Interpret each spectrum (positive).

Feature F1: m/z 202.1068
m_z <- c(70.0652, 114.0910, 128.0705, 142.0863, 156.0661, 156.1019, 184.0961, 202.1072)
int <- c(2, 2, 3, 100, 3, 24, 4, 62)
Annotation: Ion formula C9H16NO4+; adduct and structure open. Likely class: Carboxylic acids and derivatives. It comes off at 0.7 min.
Fragment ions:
  142.0863 C7H12NO2+ (loss of C2H4O2)
  156.1019 C8H14NO2+ (loss of CH2O2)
  202.1072 C9H16NO4+ (precursor)

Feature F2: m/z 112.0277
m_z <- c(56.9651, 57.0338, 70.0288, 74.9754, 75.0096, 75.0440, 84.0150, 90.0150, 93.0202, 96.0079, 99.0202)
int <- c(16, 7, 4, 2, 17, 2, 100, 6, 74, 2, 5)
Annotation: Not annotated. It comes off at 0.9 min.

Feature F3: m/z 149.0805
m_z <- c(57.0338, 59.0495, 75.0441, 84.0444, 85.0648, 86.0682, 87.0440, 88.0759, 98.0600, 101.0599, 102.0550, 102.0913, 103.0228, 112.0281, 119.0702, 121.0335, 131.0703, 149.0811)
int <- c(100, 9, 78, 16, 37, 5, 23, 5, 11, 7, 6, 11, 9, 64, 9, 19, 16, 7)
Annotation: Ion formula C6H13O4+; adduct and structure open. It comes off at 0.7 min.
Fragment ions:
  57.0338 C3H5O+ (loss of C3H8O3)
  59.0495 C3H7O+ (loss of C3H6O3)
  75.0441 C3H7O2+ (loss of C3H6O2)
  85.0648 C5H9O+ (loss of CH2O2 + H2O)
  87.0440 C4H7O2+ (loss of C2H6O2)
  101.0599 C5H9O2+ (loss of CH4O2)
  119.0702 C5H11O3+ (loss of CH2O)
  131.0703 C6H11O3+ (loss of H2O)
  149.0811 C6H13O4+ (precursor)

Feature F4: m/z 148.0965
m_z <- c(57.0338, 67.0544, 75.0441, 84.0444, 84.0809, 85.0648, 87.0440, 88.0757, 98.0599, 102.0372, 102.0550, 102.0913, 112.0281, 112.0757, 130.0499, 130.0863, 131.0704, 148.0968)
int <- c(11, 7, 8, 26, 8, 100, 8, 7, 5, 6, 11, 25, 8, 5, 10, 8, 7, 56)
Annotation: Ion formula C6H14NO3+; adduct and structure open. It comes off at 0.7 min.
Fragment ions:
  57.0338 C3H5O+ (loss of C3H9NO2)
  67.0544 C5H7+ (loss of CH7NO3)
  75.0441 C3H7O2+ (loss of C3H7NO)
  84.0444 C4H6NO+ (loss of C2H8O2)
  84.0809 C5H10N+ (loss of CH2O2 + H2O)
  85.0648 C5H9O+ (loss of CH5NO2)
  87.0440 C4H7O2+ (loss of C2H7NO)
  88.0757 C4H10NO+ (loss of C2H4O2)
  98.0599 C5H8NO+ (loss of CH6O2)
  102.0550 C4H8NO2+ (loss of C2H6O)
  102.0913 C5H12NO+ (loss of CH2O2)
  112.0757 C6H10NO+ (loss of 2 H2O)
  130.0863 C6H12NO2+ (loss of H2O)
  131.0704 C6H11O3+ (loss of NH3)
  148.0968 C6H14NO3+ (precursor)

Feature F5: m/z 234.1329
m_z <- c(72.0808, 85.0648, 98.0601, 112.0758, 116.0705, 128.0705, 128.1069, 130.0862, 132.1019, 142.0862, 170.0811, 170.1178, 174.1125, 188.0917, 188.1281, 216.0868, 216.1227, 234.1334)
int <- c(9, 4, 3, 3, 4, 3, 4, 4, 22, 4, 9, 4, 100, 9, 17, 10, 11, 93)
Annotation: Likely formula C10H19NO5 ([M+H]+, ion C10H20NO5+). It comes off at 0.7 min.
Fragment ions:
  72.0808 C4H10N+
  85.0648 C5H9O+
  116.0705 C5H10NO2+
  128.1069 C7H14NO+
  132.1019 C6H14NO2+
  170.0811 C8H12NO3+ (loss of C2H8O2)
  174.1125 C8H16NO3+ (loss of C2H4O2)
  188.0917 C8H14NO4+ (loss of C2H6O)
  188.1281 C9H18NO3+ (loss of CH2O2)
  216.1227 C10H18NO4+ (loss of H2O)
  234.1334 C10H20NO5+ (precursor)

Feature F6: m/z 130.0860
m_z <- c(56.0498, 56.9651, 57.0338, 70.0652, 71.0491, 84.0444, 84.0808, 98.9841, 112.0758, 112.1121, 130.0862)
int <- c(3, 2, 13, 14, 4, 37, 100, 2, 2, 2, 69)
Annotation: Ion formula C6H12NO2+; adduct and structure open. It comes off at 0.8 min.
Fragment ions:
  57.0338 C3H5O+ (loss of C3H7NO)
  70.0652 C4H8N+ (loss of C2H4O2)
  84.0444 C4H6NO+ (loss of C2H6O)
  84.0808 C5H10N+ (loss of CH2O2)
  130.0862 C6H12NO2+ (precursor)

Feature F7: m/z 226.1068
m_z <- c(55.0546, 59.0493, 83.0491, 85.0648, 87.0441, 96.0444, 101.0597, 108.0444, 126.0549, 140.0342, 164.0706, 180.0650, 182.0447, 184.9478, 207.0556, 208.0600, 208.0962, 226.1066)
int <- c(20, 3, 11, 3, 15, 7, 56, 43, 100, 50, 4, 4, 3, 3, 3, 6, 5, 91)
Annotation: Likely formula C11H15NO4 ([M+H]+, ion C11H16NO4+). It comes off at 0.8 min.
Fragment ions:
  55.0546 C4H7+
  83.0491 C5H7O+
  87.0441 C4H7O2+
  96.0444 C5H6NO+
  101.0597 C5H9O2+
  108.0444 C6H6NO+
  126.0549 C6H8NO2+
  140.0342 C6H6NO3+ (loss of C5H10O)
  180.0650 C9H10NO3+ (loss of C2H6O)
  208.0962 C11H14NO3+ (loss of H2O)
  226.1066 C11H16NO4+ (precursor)

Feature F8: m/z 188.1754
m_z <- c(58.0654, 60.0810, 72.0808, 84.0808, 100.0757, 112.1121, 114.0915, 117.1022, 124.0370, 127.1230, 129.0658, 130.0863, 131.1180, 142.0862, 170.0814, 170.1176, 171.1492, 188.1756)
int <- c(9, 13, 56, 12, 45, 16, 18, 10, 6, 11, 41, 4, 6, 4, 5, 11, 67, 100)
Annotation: Tentative: N1-Acetylspermidine (C9H21N3O, [M+H]+), CC(=O)NCCCNCCCCN, or a close isomer. Belongs to Organic acids and derivatives / Carboximidic acids and derivatives. It comes off at 0.7 min.
Fragment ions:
  58.0654 C3H8N+
  60.0810 C3H10N+
  72.0808 C4H10N+
  84.0808 C5H10N+
  100.0757 C5H10NO+ (loss of C4H12N2)
  112.1121 C7H14N+ (loss of C2H8N2O)
  114.0915 C6H12NO+ (loss of C3H10N2)
  117.1022 C5H13N2O+ (loss of C4H9N)
  127.1230 C7H15N2+ (loss of C2H7NO)
  131.1180 C6H15N2O+ (loss of C3H7N)
  171.1492 C9H19N2O+ (loss of NH3)
  188.1756 C9H22N3O+ (precursor)

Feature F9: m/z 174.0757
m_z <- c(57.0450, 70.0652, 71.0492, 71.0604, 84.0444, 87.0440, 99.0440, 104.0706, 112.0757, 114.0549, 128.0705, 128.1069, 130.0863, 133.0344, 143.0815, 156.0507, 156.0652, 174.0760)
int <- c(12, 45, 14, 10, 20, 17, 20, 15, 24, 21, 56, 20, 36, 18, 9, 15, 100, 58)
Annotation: Ion formula C7H12NO4+; adduct and structure open. It comes off at 0.8 min.
Fragment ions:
  70.0652 C4H8N+
  71.0492 C4H7O+
  84.0444 C4H6NO+ (loss of C3H6O3)
  87.0440 C4H7O2+ (loss of C3H5NO2)
  99.0440 C5H7O2+ (loss of C2H5NO2)
  104.0706 C4H10NO2+ (loss of C3H2O2)
  112.0757 C6H10NO+ (loss of CH2O3)
  114.0549 C5H8NO2+ (loss of C2H4O2)
  128.0705 C6H10NO2+ (loss of CH2O2)
  130.0863 C6H12NO2+ (loss of CO2)
  156.0652 C7H10NO3+ (loss of H2O)
  174.0760 C7H12NO4+ (precursor)

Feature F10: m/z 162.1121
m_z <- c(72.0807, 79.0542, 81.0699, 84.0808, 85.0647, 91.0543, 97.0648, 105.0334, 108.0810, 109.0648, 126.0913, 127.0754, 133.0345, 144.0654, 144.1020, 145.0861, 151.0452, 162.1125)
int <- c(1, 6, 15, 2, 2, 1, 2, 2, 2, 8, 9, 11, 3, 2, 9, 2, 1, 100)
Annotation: Ion formula C7H16NO3+; adduct and structure open. It comes off at 0.6 min.
Fragment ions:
  72.0807 C4H10N+ (loss of C3H6O3)
  79.0542 C6H7+ (loss of CH9NO3)
  81.0699 C6H9+ (loss of CH7NO3)
  84.0808 C5H10N+ (loss of C2H6O3)
  85.0647 C5H9O+ (loss of C2H7NO2)
  91.0543 C7H7+ (loss of H9NO3)
  97.0648 C6H9O+ (loss of CH7NO2)
  108.0810 C7H10N+ (loss of 3 H2O)
  109.0648 C7H9O+ (loss of 2 H2O + NH3)
  126.0913 C7H12NO+ (loss of 2 H2O)
  127.0754 C7H11O2+ (loss of H2O + NH3)
  144.1020 C7H14NO2+ (loss of H2O)
  145.0861 C7H13O3+ (loss of NH3)
  162.1125 C7H16NO3+ (precursor)

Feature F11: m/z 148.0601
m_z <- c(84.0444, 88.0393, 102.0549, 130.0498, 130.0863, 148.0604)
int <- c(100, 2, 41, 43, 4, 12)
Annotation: glutamic acid, C5H9NO4, [M+H]+, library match (level 2). SMILES NC(CCC(=O)O)C(=O)O. It comes off at 0.6 min.
Fragment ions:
  84.0444 C4H6NO+ (loss of CH2O2 + H2O)
  102.0549 C4H8NO2+ (loss of CH2O2)
  130.0498 C5H8NO3+ (loss of H2O)
  148.0604 C5H10NO4+ (precursor)

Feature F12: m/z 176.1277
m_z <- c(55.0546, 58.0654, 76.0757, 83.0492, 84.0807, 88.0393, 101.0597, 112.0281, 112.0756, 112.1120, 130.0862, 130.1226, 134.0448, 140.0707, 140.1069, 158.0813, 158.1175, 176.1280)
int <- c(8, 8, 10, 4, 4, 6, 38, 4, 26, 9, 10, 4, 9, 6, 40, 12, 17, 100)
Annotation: Likely formula C8H17NO3 ([M+H]+, ion C8H18NO3+). It comes off at 0.9 min.
Possible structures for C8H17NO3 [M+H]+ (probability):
  5-(3-hydroxypropylamino)pentanoic acid, O=C(O)CCCCNCCCO 0.26
  not listed 0.74
Fragment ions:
  55.0546 C4H7+
  58.0654 C3H8N+
  76.0757 C3H10NO+
  83.0492 C5H7O+ (loss of C3H11NO2)
  84.0807 C5H10N+ (loss of C3H8O3)
  88.0393 C3H6NO2+ (loss of C5H12O)
  101.0597 C5H9O2+ (loss of C3H9NO)
  112.0756 C6H10NO+ (loss of C2H8O2)
  112.1120 C7H14N+ (loss of CH2O2 + H2O)
  130.0862 C6H12NO2+ (loss of C2H6O)
  130.1226 C7H16NO+ (loss of CH2O2)
  140.1069 C8H14NO+ (loss of 2 H2O)
  158.1175 C8H16NO2+ (loss of H2O)
  176.1280 C8H18NO3+ (precursor)

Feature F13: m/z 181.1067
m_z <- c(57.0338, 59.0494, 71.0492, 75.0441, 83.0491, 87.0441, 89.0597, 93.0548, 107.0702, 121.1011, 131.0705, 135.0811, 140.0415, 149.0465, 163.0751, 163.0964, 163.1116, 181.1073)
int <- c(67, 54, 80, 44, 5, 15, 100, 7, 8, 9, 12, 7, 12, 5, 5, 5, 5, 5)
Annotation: Likely formula C7H16O5 ([M+H]+, ion C7H17O5+). Likely class: Glycerolipids. It comes off at 0.8 min.
Possible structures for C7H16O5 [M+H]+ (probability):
  3-(2-hydroxy-3-methoxypropoxy)propane-1,2-diol, COCC(O)COCC(O)CO 0.16
  3-[(2S)-3-hydroxy-2-methoxypropoxy]propane-1,2-diol, COC(CO)COCC(O)CO 0.12
  COCC(CO)OC(CO)CO (in silico) 0.05
  2-(2-hydroxy-3-methoxypropoxy)propane-1,3-diol, COCC(O)COC(CO)CO 0.04
  not listed 0.63
Fragment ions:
  57.0338 C3H5O+
  59.0494 C3H7O+
  71.0492 C4H7O+
  75.0441 C3H7O2+
  83.0491 C5H7O+ (loss of C2H10O4)
  87.0441 C4H7O2+ (loss of C3H10O3)
  89.0597 C4H9O2+ (loss of C3H8O3)
  93.0548 C3H9O3+ (loss of C4H8O2)
  107.0702 C4H11O3+ (loss of C3H6O2)
  131.0705 C6H11O3+ (loss of CH6O2)
  163.0964 C7H15O4+ (loss of H2O)
  181.1073 C7H17O5+ (precursor)

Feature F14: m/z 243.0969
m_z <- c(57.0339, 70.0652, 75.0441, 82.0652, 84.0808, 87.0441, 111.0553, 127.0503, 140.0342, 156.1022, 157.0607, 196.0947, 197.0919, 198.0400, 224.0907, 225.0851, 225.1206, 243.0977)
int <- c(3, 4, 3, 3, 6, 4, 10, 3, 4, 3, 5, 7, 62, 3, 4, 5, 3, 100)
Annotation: Likely formula C10H14N2O5 ([M+H]+, ion C10H15N2O5+). It comes off at 0.7 min.
Fragment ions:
  57.0339 C3H5O+
  70.0652 C4H8N+
  75.0441 C3H7O2+
  82.0652 C5H8N+
  84.0808 C5H10N+
  87.0441 C4H7O2+
  111.0553 C5H7N2O+
  127.0503 C5H7N2O2+
  140.0342 C6H6NO3+
  156.1022 C8H14NO2+ (loss of C2HNO3)
  157.0607 C6H9N2O3+ (loss of C4H6O2)
  197.0919 C9H13N2O3+ (loss of CH2O2)
  198.0400 C8H8NO5+ (loss of C2H7N)
  243.0977 C10H15N2O5+ (precursor)

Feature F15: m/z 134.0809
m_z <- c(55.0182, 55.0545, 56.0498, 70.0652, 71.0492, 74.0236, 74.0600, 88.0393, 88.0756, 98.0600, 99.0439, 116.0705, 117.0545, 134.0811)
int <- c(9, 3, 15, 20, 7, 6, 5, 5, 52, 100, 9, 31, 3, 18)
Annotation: Ion formula C5H12NO3+; adduct and structure open. Likely class: Carboxylic acids and derivatives. It comes off at 0.7 min.
Fragment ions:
  55.0182 C3H3O+ (loss of C2H9NO2)
  56.0498 C3H6N+ (loss of C2H6O3)
  70.0652 C4H8N+ (loss of CH2O2 + H2O)
  71.0492 C4H7O+ (loss of CH5NO2)
  74.0236 C2H4NO2+ (loss of C3H8O)
  74.0600 C3H8NO+ (loss of C2H4O2)
  88.0393 C3H6NO2+ (loss of C2H6O)
  88.0756 C4H10NO+ (loss of CH2O2)
  98.0600 C5H8NO+ (loss of 2 H2O)
  99.0439 C5H7O2+ (loss of H2O + NH3)
  116.0705 C5H10NO2+ (loss of H2O)
  134.0811 C5H12NO3+ (precursor)

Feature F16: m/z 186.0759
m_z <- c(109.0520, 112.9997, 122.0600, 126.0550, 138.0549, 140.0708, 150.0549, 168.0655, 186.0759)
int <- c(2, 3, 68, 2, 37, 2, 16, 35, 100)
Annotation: Ion formula C8H12NO4+; adduct and structure open. It comes off at 0.7 min.
Fragment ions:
  122.0600 C7H8NO+ (loss of CH2O2 + H2O)
  138.0549 C7H8NO2+ (loss of CH4O2)
  150.0549 C8H8NO2+ (loss of 2 H2O)
  168.0655 C8H10NO3+ (loss of H2O)
  186.0759 C8H12NO4+ (precursor)

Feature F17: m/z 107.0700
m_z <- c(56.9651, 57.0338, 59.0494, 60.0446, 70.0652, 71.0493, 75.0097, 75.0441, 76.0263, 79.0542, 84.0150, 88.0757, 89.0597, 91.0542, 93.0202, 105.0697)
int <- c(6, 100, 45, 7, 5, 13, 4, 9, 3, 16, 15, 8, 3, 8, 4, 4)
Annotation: Likely formula C4H10O3 ([M+H]+, ion C4H11O3+). Likely class: Organooxygen compounds. It comes off at 0.8 min.
Possible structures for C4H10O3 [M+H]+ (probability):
  1-Deoxy-threitol, CC(O)C(O)CO 0.44
  1,2,4-Butanetriol, OCCC(O)CO 0.07
  2-(hydroxymethyl)propane-1,3-diol, OCC(CO)CO 0.03
  not listed 0.46
Fragment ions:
  57.0338 C3H5O+ (loss of CH6O2)
  59.0494 C3H7O+ (loss of CH4O2)
  71.0493 C4H7O+ (loss of 2 H2O)
  75.0441 C3H7O2+ (loss of CH4O)

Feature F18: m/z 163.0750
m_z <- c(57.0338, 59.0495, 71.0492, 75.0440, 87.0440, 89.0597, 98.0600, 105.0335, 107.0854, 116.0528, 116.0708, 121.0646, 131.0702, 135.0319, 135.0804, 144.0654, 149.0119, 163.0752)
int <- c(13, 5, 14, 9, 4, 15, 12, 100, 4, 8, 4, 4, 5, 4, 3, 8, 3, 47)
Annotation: Ion formula C10H11O2+; adduct and structure open. It comes off at 0.8 min.
Possible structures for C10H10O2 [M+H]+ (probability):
  Benzoylacetone, CC(=O)CC(=O)c1ccccc1 0.35
  Allyl benzoate, C=CCOC(=O)c1ccccc1 0.15
  not listed 0.50
Fragment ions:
  57.0338 C3H5O+
  59.0495 C3H7O+
  71.0492 C4H7O+ (loss of C6H4O)
  75.0440 C3H7O2+ (loss of C7H4)
  105.0335 C7H5O+ (loss of C3H6O)
  121.0646 C8H9O+ (loss of C2H2O)
  163.0752 C10H11O2+ (precursor)

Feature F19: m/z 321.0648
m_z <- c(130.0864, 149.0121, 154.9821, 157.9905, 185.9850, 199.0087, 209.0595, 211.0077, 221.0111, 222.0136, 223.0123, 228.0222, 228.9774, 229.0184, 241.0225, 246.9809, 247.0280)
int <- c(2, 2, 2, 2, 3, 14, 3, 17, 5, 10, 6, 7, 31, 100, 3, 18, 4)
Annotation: No annotation. It comes off at 0.9 min.

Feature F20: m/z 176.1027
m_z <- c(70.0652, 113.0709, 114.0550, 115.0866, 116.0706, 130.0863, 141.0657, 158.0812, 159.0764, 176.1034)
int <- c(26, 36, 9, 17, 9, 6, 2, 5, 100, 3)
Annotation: Putatively Citrulline (C6H13N3O3, [M+H]+): NC(=O)NCCCC(N)C(=O)O. It comes off at 0.7 min.
Fragment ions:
  70.0652 C4H8N+
  113.0709 C5H9N2O+ (loss of CH5NO2)
  114.0550 C5H8NO2+ (loss of CH6N2O)
  115.0866 C5H11N2O+ (loss of CH3NO2)
  116.0706 C5H10NO2+ (piece *CCCC(N)C(=O)O)
  141.0657 C6H9N2O2+ (loss of H2O + NH3)
  159.0764 C6H11N2O3+ (loss of NH3)
  176.1034 C6H14N3O3+ (precursor)

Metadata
Species: Gorilla gorilla
Mass spectrometer: Q Exactive
Extract: 50% methanol
Material: feces
Method: LC-MS/MS, Q Exactive, DDA
Project: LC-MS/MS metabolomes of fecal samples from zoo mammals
Tags: Feces
